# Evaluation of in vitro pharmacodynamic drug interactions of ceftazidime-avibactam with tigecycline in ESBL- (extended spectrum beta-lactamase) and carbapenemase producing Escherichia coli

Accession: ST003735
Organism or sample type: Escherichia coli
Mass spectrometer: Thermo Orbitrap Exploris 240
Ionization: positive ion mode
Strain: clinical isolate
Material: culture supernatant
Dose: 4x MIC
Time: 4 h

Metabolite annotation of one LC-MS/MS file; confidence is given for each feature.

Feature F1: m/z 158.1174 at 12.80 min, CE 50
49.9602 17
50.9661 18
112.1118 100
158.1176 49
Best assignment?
Ion formula C8H16NO2+; adduct and structure open. Class: Carboxylic acids and derivatives. Confidence 0.99.

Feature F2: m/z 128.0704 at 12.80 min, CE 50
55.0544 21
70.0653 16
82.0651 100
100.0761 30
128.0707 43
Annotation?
Peaks explained: 100.0761 C5H10NO+, 82.0651 C5H8N+, 55.0544 C4H7+. Ion formula C6H10NO2+; adduct and structure open. Confidence 1.00.
Chance of each structure: O=C(O)C1=NCCCC1 as [M+H]+, p=0.31; Isoguvacine, O=C(O)C1=CCNCC1 as [M+H]+, p=0.07; O=C(O)C1CCC(O)CN1 as [M+H-H2O]+, p=0.04; 4-Methylene-proline, C=C1CNC(C(=O)O)C1 as [M+H]+, p=0.04; other, p=0.54

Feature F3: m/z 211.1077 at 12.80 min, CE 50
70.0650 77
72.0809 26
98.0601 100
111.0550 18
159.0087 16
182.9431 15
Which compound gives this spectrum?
Ion formula C10H15N2O3+; adduct and structure open. Confidence 0.99.

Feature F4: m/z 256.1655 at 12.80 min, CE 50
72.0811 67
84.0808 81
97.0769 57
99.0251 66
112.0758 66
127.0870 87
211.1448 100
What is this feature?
Peaks explained: 211.1448 C11H19N2O2+, 127.0870 C6H11N2O+, 112.0758 C6H10NO+, 97.0769 C5H9N2+, 84.0808 C5H10N+, 72.0811 C4H10N+. Ion formula C12H22N3O3+; adduct and structure open. Confidence 0.92.

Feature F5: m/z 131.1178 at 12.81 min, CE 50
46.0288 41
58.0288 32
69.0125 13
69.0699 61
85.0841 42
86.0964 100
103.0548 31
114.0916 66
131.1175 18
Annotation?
Assigned ions: 114.0916 C6H12NO+, 86.0964 C5H12N+, 69.0699 C5H9+. Likely formula C6H14N2O ([M+H]+, ion C6H15N2O+). Class: Carboxylic acids and derivatives. Confidence 0.97.
Chance of each structure for C6H14N2O [M+H]+: N-(5-aminopentyl)formamide, NCCCCCNC=O, p=0.45; other, p=0.55

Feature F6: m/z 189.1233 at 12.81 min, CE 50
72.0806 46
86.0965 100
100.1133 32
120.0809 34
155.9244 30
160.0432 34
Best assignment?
Fragments: 86.0965 C5H12N+, 72.0806 C4H10N+. Likely formula C8H16N2O3 ([M+H]+, ion C8H17N2O3+). Class: Carboxylic acids and derivatives. Confidence 0.92.

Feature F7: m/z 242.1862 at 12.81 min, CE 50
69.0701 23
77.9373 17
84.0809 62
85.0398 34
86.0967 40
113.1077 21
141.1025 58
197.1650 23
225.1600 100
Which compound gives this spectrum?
Main product ions: 225.1600 C12H21N2O2+, 141.1025 C7H13N2O+, 86.0967 C5H12N+, 84.0809 C5H10N+. Likely formula C12H23N3O2 ([M+H]+, ion C12H24N3O2+). Confidence 0.74.
Chance of each structure for C12H23N3O2 [M+H]+: 3-(4-aminobutyl)-6-(2-methylpropyl)piperazine-2,5-dione, CC(C)CC1NC(=O)C(CCCCN)NC1=O, p=0.34; 3-(4-aminobutyl)-6-[(2S)-butan-2-yl]piperazine-2,5-dione, CCC(C)C1NC(=O)C(CCCCN)NC1=O (in silico), p=0.12; other, p=0.54

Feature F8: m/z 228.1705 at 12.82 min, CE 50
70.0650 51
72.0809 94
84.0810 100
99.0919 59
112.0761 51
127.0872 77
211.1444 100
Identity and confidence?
Main product ions: 211.1444 C11H19N2O2+, 84.0810 C5H10N+. Ion formula C11H22N3O2+; adduct and structure open. Confidence 0.97.

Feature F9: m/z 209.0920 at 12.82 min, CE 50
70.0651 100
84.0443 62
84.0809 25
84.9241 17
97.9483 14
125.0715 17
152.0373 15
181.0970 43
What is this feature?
Fragments: 181.0970 C9H13N2O2+, 84.0809 C5H10N+, 84.0443 C4H6NO+, 70.0651 C4H8N+. Ion formula C10H13N2O3+; adduct and structure open. Class: Carboxylic acids and derivatives. Confidence 1.00.
Chance of each structure: 1,7-diazatricyclo[7.3.0.03,7]dodecane-2,6,8-trione, O=C1C2CCC(=O)N2C(=O)C2CCCN12 as [M+H]+, p=0.21; Cyclo(Pro-Glu), O=C(O)CCC1NC(=O)C2CCCN2C1=O as [M+H-H2O]+, p=0.10; PyroGlu-Pro, O=C1CCC(C(=O)N2CCCC2C(=O)O)N1 as [M+H-H2O]+, p=0.06; other, p=0.63

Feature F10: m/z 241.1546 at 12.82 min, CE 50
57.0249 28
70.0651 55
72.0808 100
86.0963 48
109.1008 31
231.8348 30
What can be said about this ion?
Ion formula C12H21N2O3+; adduct and structure open. Confidence 0.99.

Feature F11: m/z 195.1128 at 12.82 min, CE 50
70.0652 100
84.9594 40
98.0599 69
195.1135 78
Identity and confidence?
Ion formula C10H15N2O2+; adduct and structure open. Confidence 0.93.

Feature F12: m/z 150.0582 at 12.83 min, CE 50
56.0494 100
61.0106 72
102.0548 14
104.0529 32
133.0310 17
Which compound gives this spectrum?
Peaks explained: 61.0106 C2H5S+, 56.0494 C3H6N+. C5H11NO2S, seen as [M+H]+. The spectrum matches Methionine, CSCCC(N)C(=O)O (MSI level 2). Belongs to Organic acids and derivatives / Carboxylic acids and derivatives.

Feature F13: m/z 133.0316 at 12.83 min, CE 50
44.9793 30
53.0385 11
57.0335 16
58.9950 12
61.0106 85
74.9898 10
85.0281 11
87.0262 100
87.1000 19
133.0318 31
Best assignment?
Ion formula C5H9O2S+; adduct and structure open. Confidence 1.00.

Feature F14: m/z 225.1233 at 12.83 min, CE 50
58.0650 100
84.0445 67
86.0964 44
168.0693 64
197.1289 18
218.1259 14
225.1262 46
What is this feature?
Ion formula C11H17N2O3+; adduct and structure open. Confidence 0.99.

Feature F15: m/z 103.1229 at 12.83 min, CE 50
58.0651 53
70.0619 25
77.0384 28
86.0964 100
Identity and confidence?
Likely formula C5H14N2 ([M+H]+, ion C5H15N2+). Class: Organonitrogen compounds. Confidence 0.97.
Chance of each structure for C5H14N2 [M+H]+: Dimethylaminopropylamine, CN(C)CCCN, p=0.25; N-Isopropylethylenediamine, CC(C)NCCN, p=0.05; other, p=0.70

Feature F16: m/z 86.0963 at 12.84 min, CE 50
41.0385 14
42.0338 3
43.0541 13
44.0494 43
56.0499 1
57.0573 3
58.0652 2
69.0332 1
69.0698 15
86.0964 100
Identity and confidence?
Ion formula C5H12N+; adduct and structure open. Possibly formed in the source. Confidence 1.00.

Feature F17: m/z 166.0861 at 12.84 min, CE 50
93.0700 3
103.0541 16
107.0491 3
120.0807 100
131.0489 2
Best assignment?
Losses: CH2O2 (formic acid (or H2O + CO)) to 120.0807. Diagnostic: 120.0807 phenylalanine immonium. Level 2: Phenylalanine | C9H11NO2 | [M+H]+ | NC(Cc1ccccc1)C(=O)O. (Organic acids and derivatives / Carboxylic acids and derivatives)

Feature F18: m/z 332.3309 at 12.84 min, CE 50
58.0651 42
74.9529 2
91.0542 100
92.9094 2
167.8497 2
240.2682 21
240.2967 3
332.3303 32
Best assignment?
Ion formula C23H42N+; adduct and structure open. Class: Benzene and substituted derivatives. Confidence 1.00.
